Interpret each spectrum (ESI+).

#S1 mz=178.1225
88.0216 45
88.9682 22
91.0542 336 C7H7+ (loss of C4H9NO)
103.9565 16
119.0492 627 C8H7O+ (loss of C3H9N)
120.0808 52 C8H10N+ (loss of C3H6O)
128.9506 70
146.9613 60
150.0772 68
154.9423 27
172.9529 25
178.1226 999 C11H16NO+ precursor
-> The ion is C11H16NO+. Estimated probability 1.00. Observed at 62 s.

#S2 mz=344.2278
87.0441 50 C4H7O2+
89.0597 999 C4H9O2+
107.0702 40 C4H11O3+
123.1165 34
133.0859 629 C6H13O3+
144.1017 39
177.1122 139 C8H17O4+
208.2081 32
221.1386 47
283.1746 49 C12H27O7+ (loss of C2H7NO)
327.2010 326 C14H31O8+ (loss of NH3)
-> [M+NH4]+ of C14H30O8: heptaethylene glycol, OCCOCCOCCOCCOCCOCCOCCO. Likely class: Organooxygen compounds. Estimated probability 0.96. Observed at 64 s.
Possible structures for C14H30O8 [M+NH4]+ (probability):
heptaethylene glycol, OCCOCCOCCOCCOCCOCCOCCO (96%)
not listed (4%)

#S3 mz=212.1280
80.0499 33
81.0696 28
82.0651 42 C5H8N+
88.9529 51
95.0493 31
108.0806 110 C7H10N+
110.0963 339 C7H12N+
115.0390 34
122.0600 37
123.0802 31
136.0752 44 C8H10NO+ (loss of C3H8O2)
137.0591 34
151.0749 30
152.1066 58 C9H14NO+ (loss of C2H4O2)
168.1018 78 C9H14NO2+ (loss of C2H4O)
169.0859 62 C9H13O3+ (loss of C2H5N)
180.1018 960 C10H14NO2+ (loss of CH4O)
212.1280 999 C11H18NO3+ precursor
-> The ion is C11H18NO3+. Estimated probability 0.99. Observed at 65 s.
Possible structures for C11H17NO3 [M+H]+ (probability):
COC(=O)C1=COC(C)C2CNCCC12 (11%)
3-hydroxy-2-(1-methoxypropyl)-1,6-dimethylpyridin-4-one, CCC(OC)c1c(O)c(=O)cc(C)n1C (4%)
COC(=O)C1CN2CCCC2(C)CC1=O (3%)
COC(=O)C1C(=O)CC2CCN(C)C1C2 (3%)
not listed (79%)

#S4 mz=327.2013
89.0596 999 C4H9O2+
126.0914 111
133.0859 394 C6H13O3+
177.1123 82 C8H17O4+
255.9948 66
309.1451 70
327.2054 84
-> [M+H]+ of C14H30O8: heptaethylene glycol, OCCOCCOCCOCCOCCOCCOCCO. Likely class: Organooxygen compounds. Estimated probability 0.95. Observed at 65 s.
Possible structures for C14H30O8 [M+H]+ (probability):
heptaethylene glycol, OCCOCCOCCOCCOCCOCCOCCO (95%)
not listed (5%)

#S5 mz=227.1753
77.0391 20
90.9766 124
100.1122 84 C6H14N+
112.9280 25
114.0913 999 C6H12NO+
163.9406 42
181.9512 51
185.9272 98
203.9383 216
208.9435 102
227.1743 30 C12H23N2O2+ precursor
-> The ion is C12H23N2O2+. Estimated probability 0.98. Observed at 71 s.

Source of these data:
Instrument: Q Exactive
Preparation in this study: Natural products mixture analysed on a Q Exactive with a 10 cm C18 column.
Study design: A mixture of natural products from the NIH collection was analysed by LC-MS on a Q Exactive.
Method: Q Exactive, C18 column 10 cm
Material: NIH natural products mixture
Project: NIH NP mixture UV
Keywords: NIH Natural products
Accession: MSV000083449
